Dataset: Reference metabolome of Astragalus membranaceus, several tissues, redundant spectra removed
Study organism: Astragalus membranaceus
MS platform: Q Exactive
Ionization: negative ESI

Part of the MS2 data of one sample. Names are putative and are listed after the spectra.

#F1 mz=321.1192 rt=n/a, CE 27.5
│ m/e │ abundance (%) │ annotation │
│ 321.1190 │ 15.0 │ C13H21O9- precursor │
│ 223.0457 │ 3.7 │  │
│ 205.0352 │ 30.5 │ C7H9O7- │
│ 129.0194 │ 39.1 │ C5H5O4- │
│ 115.0763 │ 17.1 │ C6H11O2- │
│ 111.0087 │ 32.6 │ C5H3O3- │
│ 101.0243 │ 6.7 │ C4H5O3- │
│ 89.0244 │ 2.2 │  │
│ 85.0294 │ 100.0 │ C4H5O2- │
│ 83.0140 │ 8.5 │ C4H3O2- │
│ 71.0138 │ 7.9 │ C3H3O2- │
│ 59.0138 │ 7.9 │ C2H3O2- │
│ 57.0345 │ 18.9 │ C3H5O- │
#F2 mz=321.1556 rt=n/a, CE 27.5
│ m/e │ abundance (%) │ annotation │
│ 321.1565 │ 16.8 │ C14H25O8- precursor │
│ 179.0563 │ 22.0 │ C6H11O6- │
│ 161.0454 │ 2.5 │  │
│ 149.0454 │ 4.2 │ C5H9O5- │
│ 143.0350 │ 5.1 │ C6H7O4- │
│ 141.0922 │ 52.4 │ C8H13O2- │
│ 131.0348 │ 2.0 │  │
│ 119.0348 │ 33.2 │ C4H7O4- │
│ 113.0244 │ 26.0 │ C5H5O3- │
│ 101.0243 │ 28.1 │ C4H5O3- │
│ 95.0137 │ 4.4 │ C5H3O2- │
│ 89.0244 │ 83.5 │ C3H5O3- │
│ 85.0293 │ 10.9 │ C4H5O2- │
│ 71.0138 │ 50.3 │ C3H3O2- │
│ 59.0138 │ 100.0 │ C2H3O2- │
#F3 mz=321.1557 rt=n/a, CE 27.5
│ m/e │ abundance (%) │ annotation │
│ 321.1567 │ 7.3 │ C14H25O8- precursor │
│ 205.0358 │ 3.4 │  │
│ 159.1026 │ 3.6 │  │
│ 129.0193 │ 4.1 │ C5H5O4- │
│ 113.0247 │ 2.1 │  │
│ 111.0088 │ 3.8 │  │
│ 101.0242 │ 2.5 │  │
│ 89.0243 │ 5.3 │ C3H5O3- │
│ 85.0294 │ 9.3 │ C4H5O2- │
│ 71.0139 │ 3.9 │  │
│ 59.0138 │ 100.0 │ C2H3O2- │
#F4 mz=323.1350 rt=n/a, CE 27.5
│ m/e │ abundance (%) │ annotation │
│ 323.1351 │ 100.0 │ C13H23O9- precursor │
│ 119.0349 │ 13.3 │ C4H7O4- │
│ 113.0245 │ 15.7 │ C5H5O3- │
│ 101.0244 │ 20.5 │ C4H5O3- │
│ 95.0135 │ 1.7 │  │
│ 89.0244 │ 42.1 │ C3H5O3- │
│ 85.0295 │ 4.2 │ C4H5O2- │
│ 71.0138 │ 27.4 │ C3H3O2- │
│ 59.0138 │ 62.1 │ C2H3O2- │
#F5 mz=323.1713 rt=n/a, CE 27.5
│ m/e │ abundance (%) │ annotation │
│ 307.0677 │ 4.9 │  │
│ 263.1508 │ 7.6 │ C12H23O6- (loss of C2H4O2) │
│ 101.0243 │ 2.7 │  │
│ 71.0138 │ 2.3 │  │
│ 59.0138 │ 100.0 │ C2H3O2- │
#F6 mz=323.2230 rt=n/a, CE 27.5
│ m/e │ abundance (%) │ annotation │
│ 323.2228 │ 51.6 │ C19H31O4- precursor │
│ 305.2124 │ 100.0 │ C19H29O3- (loss of H2O) │
│ 305.1793 │ 4.1 │  │
│ 263.1133 │ 12.6 │  │
│ 261.2233 │ 6.6 │ C18H29O- (loss of CH2O3) │
│ 209.1180 │ 3.4 │  │
│ 161.0450 │ 2.4 │  │
│ 101.0242 │ 5.8 │ C4H5O3- │
│ 71.0138 │ 4.9 │ C3H3O2- │
│ 59.0138 │ 28.8 │ C2H3O2- │
#F7 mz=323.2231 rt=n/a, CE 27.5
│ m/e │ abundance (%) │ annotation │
│ 323.2231 │ 33.0 │ C19H31O4- precursor │
│ 305.2125 │ 100.0 │ C19H29O3- (loss of H2O) │
│ 263.1135 │ 4.0 │  │
│ 261.2223 │ 5.9 │ C18H29O- (loss of CH2O3) │
│ 165.1290 │ 2.3 │  │
│ 59.0138 │ 8.9 │ C2H3O2- │
#F8 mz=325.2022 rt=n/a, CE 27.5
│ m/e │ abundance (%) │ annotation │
│ 325.2007 │ 26.9 │ C18H29O5- precursor │
│ 307.1911 │ 33.8 │ C18H27O4- (loss of H2O) │
│ 289.1797 │ 2.9 │  │
│ 229.1441 │ 38.0 │ C12H21O4- (loss of C6H8O) │
│ 227.1289 │ 100.0 │ C12H19O4- (loss of C6H10O) │
│ 215.1292 │ 17.3 │ C11H19O4- │
│ 209.1184 │ 9.9 │ C12H17O3- │
│ 199.1342 │ 55.7 │ C11H19O3- │
│ 197.1187 │ 18.2 │ C11H17O3- │
│ 190.2230 │ 2.2 │  │
│ 181.1236 │ 3.0 │  │
│ 171.1393 │ 2.4 │  │
│ 169.1223 │ 3.0 │  │
│ 163.0400 │ 2.3 │  │
│ 155.1439 │ 3.4 │  │
│ 153.1284 │ 14.3 │ C10H17O- │
│ 151.1126 │ 12.5 │ C10H15O- │
│ 144.9584 │ 2.3 │  │
│ 127.0762 │ 5.3 │ C7H11O2- │
│ 115.0765 │ 2.8 │  │
│ 113.0601 │ 2.8 │  │
│ 71.0136 │ 2.9 │  │
│ 69.0569 │ 2.1 │  │
│ 59.0138 │ 5.7 │ C2H3O2- │
│ 58.0057 │ 2.6 │  │
#F9 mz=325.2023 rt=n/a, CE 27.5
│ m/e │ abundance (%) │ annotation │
│ 325.2043 │ 96.9 │ C18H29O5- precursor │
│ 307.1918 │ 45.1 │ C18H27O4- (loss of H2O) │
│ 296.0688 │ 4.6 │  │
│ 289.1816 │ 100.0 │ C18H25O3- (loss of 2 H2O) │
│ 279.6966 │ 3.7 │  │
│ 245.1922 │ 6.1 │ C17H25O- (loss of CH4O4) │
│ 237.1513 │ 3.9 │  │
│ 221.1373 │ 14.7 │  │
│ 220.1338 │ 5.0 │  │
│ 211.1338 │ 3.6 │  │
│ 209.1180 │ 5.4 │ C12H17O3- │
│ 197.1190 │ 37.9 │ C11H17O3- │
│ 185.1181 │ 18.2 │ C10H17O3- │
│ 171.1029 │ 18.5 │ C9H15O3- │
│ 153.0917 │ 4.0 │ C9H13O2- │
│ 149.0968 │ 6.0 │ C10H13O- │
│ 135.0817 │ 25.8 │ C9H11O- │
│ 123.0816 │ 26.6 │ C8H11O- │
│ 109.0658 │ 15.0 │ C7H9O- │
│ 97.0657 │ 4.8 │ C6H9O- │
│ 53.9381 │ 3.1 │  │
#F10 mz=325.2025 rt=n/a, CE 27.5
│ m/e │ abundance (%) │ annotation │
│ 325.2024 │ 51.0 │ C18H29O5- precursor │
│ 307.1918 │ 55.8 │ C18H27O4- (loss of H2O) │
│ 227.1287 │ 6.9 │ C12H19O4- (loss of C6H10O) │
│ 209.1184 │ 100.0 │ C12H17O3- │
│ 197.1185 │ 17.2 │ C11H17O3- │
│ 185.1182 │ 11.0 │ C10H17O3- │
│ 165.1282 │ 2.5 │  │
│ 163.1128 │ 6.3 │ C11H15O- │
│ 155.1078 │ 2.4 │  │
│ 127.0766 │ 11.0 │ C7H11O2- │
│ 99.0814 │ 2.3 │  │
│ 83.0502 │ 8.1 │ C5H7O- │
#F11 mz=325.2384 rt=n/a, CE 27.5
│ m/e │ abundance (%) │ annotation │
│ 325.2375 │ 4.5 │ C19H33O4- precursor │
│ 307.2640 │ 4.4 │  │
│ 297.2436 │ 100.0 │ C18H33O3- (loss of CO) │
│ 279.2329 │ 38.8 │ C18H31O2- (loss of CH2O2) │
│ 155.1077 │ 20.1 │ C9H15O2- │
#F12 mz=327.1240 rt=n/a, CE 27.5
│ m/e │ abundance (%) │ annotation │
│ 327.1238 │ 100.0 │ C19H19O5- precursor │
│ 312.1007 │ 24.0 │ C18H16O5-• │
│ 309.1129 │ 15.1 │ C19H17O4- (loss of H2O) │
│ 297.1097 │ 2.8 │  │
│ 297.0771 │ 67.6 │ C17H13O5- (loss of C2H6) │
│ 294.0906 │ 3.4 │  │
│ 283.0970 │ 1.6 │  │
│ 279.0668 │ 12.6 │ C17H11O4- (loss of C2H8O) │
│ 269.0819 │ 13.4 │ C16H13O4- (loss of C3H6O) │
│ 267.0671 │ 6.0 │ C16H11O4- (loss of C3H8O) │
│ 261.0552 │ 2.9 │ C17H9O3- (loss of C2H10O2) │
│ 222.0533 │ 4.7 │  │
│ 190.0638 │ 6.2 │  │
│ 175.0400 │ 12.0 │ C10H7O3- │
│ 121.0298 │ 7.0 │ C7H5O2- │
#F13 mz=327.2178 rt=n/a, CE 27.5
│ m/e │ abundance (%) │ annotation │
│ 327.2178 │ 100.0 │ C18H31O5- precursor │
│ 309.2081 │ 16.7 │ C18H29O4- (loss of H2O) │
│ 291.1966 │ 3.8 │ C18H27O3- (loss of 2 H2O) │
│ 265.2183 │ 1.9 │  │
│ 229.1441 │ 19.1 │ C12H21O4- (loss of C6H10O) │
│ 227.1289 │ 53.0 │ C12H19O4- │
│ 215.1286 │ 10.1 │ C11H19O4- │
│ 213.0465 │ 1.6 │  │
│ 211.1340 │ 13.9 │ C12H19O3- │
│ 209.1176 │ 6.8 │  │
│ 201.1132 │ 7.9 │ C10H17O4- │
│ 199.1341 │ 31.8 │ C11H19O3- │
│ 197.1185 │ 23.7 │ C11H17O3- │
│ 183.0557 │ 1.7 │  │
│ 171.1373 │ 1.8 │  │
│ 171.1028 │ 15.6 │ C9H15O3- │
│ 155.1075 │ 1.6 │  │
│ 153.1284 │ 10.3 │ C10H17O- │
│ 151.1131 │ 2.0 │  │
│ 139.1131 │ 2.5 │ C9H15O- │
│ 137.0980 │ 2.8 │ C9H13O- │
│ 129.0926 │ 2.7 │ C7H13O2- │
│ 125.0968 │ 3.8 │ C8H13O- │
│ 115.0762 │ 24.2 │ C6H11O2- │
│ 73.0206 │ 1.5 │  │
│ 65.8948 │ 1.4 │  │
│ 59.0138 │ 1.7 │  │
│ 51.9328 │ 1.4 │  │
#F14 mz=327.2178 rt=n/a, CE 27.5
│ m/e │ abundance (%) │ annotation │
│ 327.2183 │ 43.3 │ C18H31O5- precursor │
│ 309.2070 │ 21.9 │ C18H29O4- (loss of H2O) │
│ 291.1980 │ 7.3 │ C18H27O3- (loss of 2 H2O) │
│ 229.1445 │ 9.7 │ C12H21O4- (loss of C6H10O) │
│ 227.1291 │ 100.0 │ C12H19O4- │
│ 215.1286 │ 5.4 │ C11H19O4- │
│ 211.1340 │ 6.1 │ C12H19O3- │
│ 209.1187 │ 8.0 │ C12H17O3- │
│ 199.1341 │ 60.8 │ C11H19O3- │
│ 197.1180 │ 10.8 │ C11H17O3- │
│ 181.1238 │ 2.1 │  │
│ 171.1028 │ 2.2 │  │
│ 169.1237 │ 2.3 │  │
│ 153.1283 │ 6.8 │ C10H17O- │
│ 115.0764 │ 9.6 │ C6H11O2- │
│ 58.0059 │ 5.4 │  │
#F15 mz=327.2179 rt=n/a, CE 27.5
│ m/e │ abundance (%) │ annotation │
│ 327.2179 │ 100.0 │ C18H31O5- precursor │
│ 309.2083 │ 7.2 │ C18H29O4- (loss of H2O) │
│ 291.1971 │ 5.8 │ C18H27O3- (loss of 2 H2O) │
│ 227.1292 │ 3.2 │ C12H19O4- │
│ 211.1342 │ 1.3 │  │
│ 209.1185 │ 53.2 │ C12H17O3- │
│ 197.1185 │ 40.4 │ C11H17O3- │
│ 185.1183 │ 37.4 │ C10H17O3- │
│ 171.1028 │ 1.5 │  │
│ 165.1280 │ 3.4 │ C11H17O- │
│ 163.1131 │ 3.5 │ C11H15O- │
│ 141.0920 │ 9.9 │ C8H13O2- │
│ 129.0921 │ 26.0 │ C7H13O2- │
│ 127.0767 │ 1.5 │  │
│ 111.0813 │ 1.4 │  │
│ 83.0501 │ 3.4 │ C5H7O- │
#F16 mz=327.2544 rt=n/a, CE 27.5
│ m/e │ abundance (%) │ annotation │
│ 253.2175 │ 100.0 │ C16H29O2- (loss of C3H6O2) │
│ 235.2068 │ 19.2 │ C16H27O- (loss of C3H8O3) │
│ 91.0398 │ 4.2 │ C3H7O3- │
#F17 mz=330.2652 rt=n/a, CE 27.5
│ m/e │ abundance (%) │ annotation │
│ 330.2672 │ 100.0 │ C18H36NO4- precursor │
│ 312.2556 │ 2.8 │ C18H34NO3- (loss of H2O) │
│ 276.2358 │ 2.6 │  │
│ 228.1615 │ 6.1 │ C12H22NO3- │
│ 214.1463 │ 6.8 │  │
│ 212.1385 │ 5.2 │  │
│ 211.1342 │ 2.2 │  │
│ 210.1511 │ 9.8 │  │
│ 200.1293 │ 25.7 │ C10H18NO3- │
│ 198.1498 │ 14.9 │ C11H20NO2- │
│ 196.1352 │ 6.0 │  │
│ 184.1337 │ 12.5 │ C10H18NO2- │
│ 182.1196 │ 8.9 │  │
│ 181.1238 │ 2.1 │ C11H17O2- │
│ 180.1392 │ 2.9 │ C11H18NO- │
│ 170.1186 │ 28.9 │ C9H16NO2- │
│ 157.1232 │ 28.0 │ C9H17O2- │
│ 155.1079 │ 7.7 │ C9H15O2- │
│ 152.1084 │ 3.3 │ C9H14NO- │
│ 143.1079 │ 9.4 │ C8H15O2- │
│ 142.1244 │ 2.3 │ C8H16NO- │
│ 141.1289 │ 2.0 │ C9H17O- │
│ 129.0919 │ 10.3 │ C7H13O2- │
│ 127.1132 │ 5.9 │ C8H15O- │
│ 113.0975 │ 6.8 │ C7H13O- │
│ 59.0139 │ 6.3 │ C2H3O2- │
│ 58.0298 │ 2.5 │ C2H4NO- │
│ 58.0060 │ 2.4 │  │
#F18 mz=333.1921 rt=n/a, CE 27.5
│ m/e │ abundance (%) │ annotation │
│ 291.1819 │ 8.7 │ C14H27O6- (loss of C2H2O) │
│ 113.0244 │ 2.9 │  │
│ 101.0242 │ 8.3 │ C4H5O3- │
│ 85.0295 │ 3.7 │  │
│ 73.0294 │ 3.7 │  │
│ 71.0138 │ 7.4 │ C3H3O2- │
│ 59.0138 │ 100.0 │ C2H3O2- │
#F19 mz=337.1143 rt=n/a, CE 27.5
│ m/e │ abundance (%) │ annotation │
│ 337.1147 │ 100.0 │ C13H21O10- precursor │
│ 249.0618 │ 9.5 │ C9H13O8- (loss of C4H8O2) │
│ 175.0975 │ 2.1 │  │
│ 117.0193 │ 2.2 │  │
│ 113.0245 │ 16.3 │ C5H5O3- │
│ 99.0087 │ 8.2 │ C4H3O3- │
│ 95.0139 │ 3.8 │ C5H3O2- │
│ 89.0244 │ 5.1 │ C3H5O3- │
│ 87.0451 │ 93.1 │ C4H7O2- │
│ 87.0088 │ 6.3 │ C3H3O3- │
│ 85.0295 │ 14.5 │ C4H5O2- │
│ 75.0087 │ 13.2 │ C2H3O3- │
│ 71.0138 │ 8.7 │ C3H3O2- │
│ 59.0138 │ 24.8 │ C2H3O2- │
#F20 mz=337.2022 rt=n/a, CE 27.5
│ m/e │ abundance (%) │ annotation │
│ 337.2026 │ 81.3 │ C19H29O5- precursor │
│ 319.1916 │ 100.0 │ C19H27O4- (loss of H2O) │
│ 305.1764 │ 8.7 │ C18H25O4- (loss of CH4O) │
│ 290.1530 │ 35.8 │ C17H22O4-• │
│ 287.1668 │ 8.9 │ C18H23O3- (loss of CH6O2) │
│ 161.0609 │ 5.0 │ C10H9O2- │
│ 137.0607 │ 40.6 │ C8H9O2- │
│ 135.0815 │ 55.0 │ C9H11O- │
│ 125.0971 │ 25.5 │ C8H13O- │
│ 125.0608 │ 67.7 │ C7H9O2- │
│ 107.0501 │ 2.5 │  │
│ 106.0425 │ 4.4 │  │
│ 97.0658 │ 3.0 │  │
│ 96.9601 │ 12.2 │  │
│ 96.0218 │ 12.2 │ C5H4O2-• │
│ 95.0139 │ 2.9 │  │
│ 71.0503 │ 2.6 │  │
│ 59.8987 │ 2.0 │  │
│ 59.0137 │ 14.7 │ C2H3O2- │

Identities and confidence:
F1 (321.1192): C13H21O9-; most likely C13H22O9 as [M-H]-. No structure assigned.
F2 (321.1556): The ion is C14H25O8-.
F3 (321.1557): C14H25O8-; most likely C14H26O8 as [M-H]-. No structure assigned.
F4 (323.1350): The ion is C13H23O9-.
F5 (323.1713): The ion is C14H27O8-.
F6 (323.2230): C19H31O4-; most likely C19H32O4 as [M-H]-. No structure assigned.
F7 (323.2231): C19H31O4-; most likely C19H32O4 as [M-H]-. No structure assigned.
Candidates for C19H32O4 [M-H]-, with the chance of each: 0.16 CCCCCC=CCC1C(O)CC(=O)C1CCCCCC(=O)O | 0.13 CCCCCC=CCC1C2CC(OO2)C1CCCCCC(=O)O | 0.09 5-butyl-2-(7-carboxyheptyl)cyclohex-3-ene-1-carboxylic acid, CCCCC1C=CC(CCCCCCCC(=O)O)C(C(=O)O)C1 | 0.04 O=C(O)CCCCCCCC1=C(CCCCCCCC(=O)O)C1 (in silico) | 0.58 other
F8 (325.2022): C18H29O5-; most likely C18H30O5 as [M-H]-. No structure assigned. Likely class: Fatty Acyls.
F9 (325.2023): C18H29O5-; most likely C18H30O5 as [M-H]-. No structure assigned. Likely class: Fatty Acyls.
F10 (325.2025): C18H29O5-; most likely C18H30O5 as [M-H]-. No structure assigned.
F11 (325.2384): The ion is C19H33O4-. Likely class: Fatty Acyls.
F12 (327.1240): C19H19O5-; most likely C19H20O5 as [M-H]-. No structure assigned.
F13 (327.2178): C18H31O5-; most likely C18H32O5 as [M-H]-. No structure assigned. Likely class: Fatty Acyls.
F14 (327.2178): C18H31O5-; most likely C18H32O5 as [M-H]-. No structure assigned. Likely class: Fatty Acyls.
F15 (327.2179): The ion is C18H31O5-. Likely class: Fatty Acyls.
F16 (327.2544): The ion is C19H35O4-. Likely class: Glycerolipids.
F17 (330.2652): C18H36NO4-; most likely C18H37NO4 as [M-H]-. No structure assigned.
F18 (333.1921): C16H29O7-; most likely C16H30O7 as [M-H]-. No structure assigned. Likely class: Fatty Acyls.
F19 (337.1143): C13H21O10-; most likely C13H22O10 as [M-H]-. No structure assigned.
F20 (337.2022): C19H29O5-; most likely C19H30O5 as [M-H]-. No structure assigned.
